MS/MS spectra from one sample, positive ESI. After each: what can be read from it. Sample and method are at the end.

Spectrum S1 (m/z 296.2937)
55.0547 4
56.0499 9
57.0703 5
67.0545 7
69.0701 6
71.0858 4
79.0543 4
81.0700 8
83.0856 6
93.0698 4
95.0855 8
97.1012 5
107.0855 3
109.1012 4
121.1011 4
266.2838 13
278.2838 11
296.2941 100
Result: Ion formula C19H38NO+; adduct and structure open. Elutes at 4.2 min.
Fragment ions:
  55.0547 C4H7+
  56.0499 C3H6N+
  57.0703 C4H9+
  67.0545 C5H7+
  69.0701 C5H9+
  71.0858 C5H11+
  79.0543 C6H7+
  81.0700 C6H9+
  83.0856 C6H11+
  93.0698 C7H9+
  95.0855 C7H11+
  97.1012 C7H13+
  107.0855 C8H11+
  109.1012 C8H13+
  121.1011 C9H13+
  266.2838 C18H36N+ loss of CH2O
  278.2838 C19H36N+ loss of H2O
  296.2941 C19H38NO+ (precursor)

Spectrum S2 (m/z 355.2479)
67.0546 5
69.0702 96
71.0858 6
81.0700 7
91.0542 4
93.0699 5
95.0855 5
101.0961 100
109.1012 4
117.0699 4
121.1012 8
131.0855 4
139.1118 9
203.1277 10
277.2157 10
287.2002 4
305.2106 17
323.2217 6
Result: C20H35O5+; most likely C20H34O5 as [M+H]+. No structure assigned. Elutes at 4.1 min.
Fragment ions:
  67.0546 C5H7+
  69.0702 C5H9+
  71.0858 C5H11+
  81.0700 C6H9+
  93.0699 C7H9+
  95.0855 C7H11+
  101.0961 C6H13O+
  109.1012 C8H13+
  121.1012 C9H13+
  131.0855 C10H11+
  139.1118 C9H15O+
  203.1277 C10H19O4+
  277.2157 C18H29O2+ loss of C2H6O3
  305.2106 C19H29O3+ loss of CH6O2
  323.2217 C19H31O4+ loss of CH4O

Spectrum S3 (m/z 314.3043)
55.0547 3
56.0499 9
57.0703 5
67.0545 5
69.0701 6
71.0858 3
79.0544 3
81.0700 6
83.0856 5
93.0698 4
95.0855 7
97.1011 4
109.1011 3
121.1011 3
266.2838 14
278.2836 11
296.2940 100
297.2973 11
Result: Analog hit: SPB 17:1;O2 | [M+H]+ | delta +28.0313 | +C2H4. Ion C19H40NO2+, neutral C19H39NO2. Probably C2H4 more (chain two carbons longer, or two methyls); the site is not known. Treat the relationship as a lead only. Elutes at 4.2 min.
Fragment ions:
  55.0547 C4H7+
  56.0499 C3H6N+
  57.0703 C4H9+
  67.0545 C5H7+
  69.0701 C5H9+
  71.0858 C5H11+
  79.0544 C6H7+
  81.0700 C6H9+
  83.0856 C6H11+
  93.0698 C7H9+
  95.0855 C7H11+
  97.1011 C7H13+
  109.1011 C8H13+
  121.1011 C9H13+
  266.2838 C18H36N+ loss of CH4O2
  278.2836 C19H36N+ loss of 2 H2O
  296.2940 C19H38NO+ loss of H2O

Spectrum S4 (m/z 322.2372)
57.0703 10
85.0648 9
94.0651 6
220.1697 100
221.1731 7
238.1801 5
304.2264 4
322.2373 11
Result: Ion formula C19H32NO3+; adduct and structure open. Elutes at 4.3 min.
Fragment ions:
  57.0703 C4H9+
  85.0648 C5H9O+
  94.0651 C6H8N+
  220.1697 C14H22NO+
  238.1801 C14H24NO2+ loss of C5H8O
  322.2373 C19H32NO3+ (precursor)

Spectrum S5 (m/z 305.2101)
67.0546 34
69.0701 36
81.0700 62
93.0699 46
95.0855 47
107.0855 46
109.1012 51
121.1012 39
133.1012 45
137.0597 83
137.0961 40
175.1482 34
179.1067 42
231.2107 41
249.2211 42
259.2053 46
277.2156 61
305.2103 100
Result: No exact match. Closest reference: FA 18:4;O ([M+H-H2O]+ 275.2006), shifted by +30.0106 (+CH2O). That gives C19H29O3+. The formula is firmer than the structure. Co-elutes with S2, which gives this ion as a fragment: possibly formed in the source. Elutes at 4.1 min.
Fragment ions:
  67.0546 C5H7+
  69.0701 C5H9+
  81.0700 C6H9+
  93.0699 C7H9+
  95.0855 C7H11+
  107.0855 C8H11+
  109.1012 C8H13+
  121.1012 C9H13+
  133.1012 C10H13+
  137.0597 C8H9O2+
  137.0961 C9H13O+
  179.1067 C11H15O2+
  259.2053 C18H27O+ loss of CH2O2
  305.2103 C19H29O3+ (precursor)

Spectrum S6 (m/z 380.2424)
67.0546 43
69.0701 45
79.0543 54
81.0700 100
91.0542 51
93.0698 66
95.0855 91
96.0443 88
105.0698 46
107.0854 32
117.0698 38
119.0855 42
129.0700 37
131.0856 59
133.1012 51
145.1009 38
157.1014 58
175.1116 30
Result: Ion formula C21H34NO5+; adduct and structure open. Elutes at 4.2 min.
Fragment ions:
  67.0546 C5H7+
  69.0701 C5H9+
  79.0543 C6H7+
  81.0700 C6H9+
  91.0542 C7H7+
  93.0698 C7H9+
  95.0855 C7H11+
  105.0698 C8H9+
  107.0854 C8H11+
  117.0698 C9H9+
  119.0855 C9H11+
  129.0700 C10H9+
  131.0856 C10H11+
  133.1012 C10H13+
  145.1009 C11H13+
  157.1014 C12H13+
  175.1116 C12H15O+

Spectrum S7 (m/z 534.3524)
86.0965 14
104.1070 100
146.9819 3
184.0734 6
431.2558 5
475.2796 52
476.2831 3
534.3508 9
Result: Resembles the [M+Na]+ spectrum of LPC O-18:0 (m/z 532.3737); the precursor differs by +O -CH2. That gives C25H54NO7P ([M+Na]+). Elutes at 4.3 min.
Fragment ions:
  86.0965 C5H12N+
  104.1070 C5H14NO+
  146.9819 C2H5NaO4P+
  475.2796 C22H45NaO7P+ loss of C3H9N
  534.3508 C25H54NNaO7P+ (precursor)

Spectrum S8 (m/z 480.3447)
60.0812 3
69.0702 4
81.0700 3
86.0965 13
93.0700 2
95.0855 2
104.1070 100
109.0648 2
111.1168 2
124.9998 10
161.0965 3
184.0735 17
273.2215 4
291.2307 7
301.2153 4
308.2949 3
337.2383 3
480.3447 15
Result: Ion formula C24H51NO6P+; adduct and structure open. Class: Glycerophospholipids. Elutes at 4.3 min.
Fragment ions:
  86.0965 C5H12N+
  104.1070 C5H14NO+
  124.9998 C2H6O4P+
  184.0735 C5H15NO4P+
  480.3447 C24H51NO6P+ (precursor)

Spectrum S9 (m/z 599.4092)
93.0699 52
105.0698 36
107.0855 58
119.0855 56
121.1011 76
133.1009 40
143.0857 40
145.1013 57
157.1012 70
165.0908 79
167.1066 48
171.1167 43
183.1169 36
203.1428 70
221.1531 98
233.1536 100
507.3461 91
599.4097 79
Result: C40H55O4+ fits the precursor and fragments; [M+H]+ of C40H54O4. Structure not assigned. Elutes at 4.3 min.
Fragment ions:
  93.0699 C7H9+
  105.0698 C8H9+
  107.0855 C8H11+
  119.0855 C9H11+
  121.1011 C9H13+
  133.1009 C10H13+
  143.0857 C11H11+
  145.1013 C11H13+
  157.1012 C12H13+
  165.0908 C10H13O2+
  167.1066 C10H15O2+
  171.1167 C13H15+
  183.1169 C14H15+
  203.1428 C14H19O+
  221.1531 C14H21O2+
  233.1536 C15H21O2+
  507.3461 C33H47O4+ loss of C7H8
  599.4097 C40H55O4+ (precursor)

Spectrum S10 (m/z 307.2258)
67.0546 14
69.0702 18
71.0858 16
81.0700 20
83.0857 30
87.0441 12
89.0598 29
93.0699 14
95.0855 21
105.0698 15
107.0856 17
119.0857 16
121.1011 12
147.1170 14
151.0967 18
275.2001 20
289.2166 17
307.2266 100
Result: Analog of FA 20:4; mass difference +1.9793, +O -CH2. Ion C19H31O3+, neutral C19H30O3. The scaffold is a hypothesis. Elutes at 4.4 min.
Fragment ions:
  67.0546 C5H7+
  69.0702 C5H9+
  71.0858 C5H11+
  81.0700 C6H9+
  83.0857 C6H11+
  93.0699 C7H9+
  95.0855 C7H11+
  105.0698 C8H9+
  107.0856 C8H11+
  119.0857 C9H11+
  121.1011 C9H13+
  147.1170 C11H15+
  289.2166 C19H29O2+ loss of H2O
  307.2266 C19H31O3+ (precursor)

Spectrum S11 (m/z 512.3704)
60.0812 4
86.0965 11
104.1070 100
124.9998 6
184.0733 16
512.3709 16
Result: Ion formula C25H55NO7P+; adduct and structure open. Elutes at 4.3 min.
Fragment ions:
  60.0812 C3H10N+
  86.0965 C5H12N+
  104.1070 C5H14NO+
  124.9998 C2H6O4P+
  184.0733 C5H15NO4P+
  512.3709 C25H55NO7P+ (precursor)

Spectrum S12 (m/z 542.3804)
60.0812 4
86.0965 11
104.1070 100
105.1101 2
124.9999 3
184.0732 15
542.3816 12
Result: Ion formula C26H57NO8P+; adduct and structure open. Elutes at 4.2 min.
Fragment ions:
  60.0812 C3H10N+
  86.0965 C5H12N+
  104.1070 C5H14NO+
  184.0732 C5H15NO4P+
  542.3816 C26H57NO8P+ (precursor)

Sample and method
Source given for the study: environmental samples
Acquired on: Q Exactive
Preparation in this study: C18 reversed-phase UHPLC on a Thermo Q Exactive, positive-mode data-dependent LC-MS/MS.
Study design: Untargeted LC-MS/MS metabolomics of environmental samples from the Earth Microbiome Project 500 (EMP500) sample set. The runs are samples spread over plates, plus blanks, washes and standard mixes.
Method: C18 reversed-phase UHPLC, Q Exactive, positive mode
Title: EMP 500 Metabolomics
Keywords: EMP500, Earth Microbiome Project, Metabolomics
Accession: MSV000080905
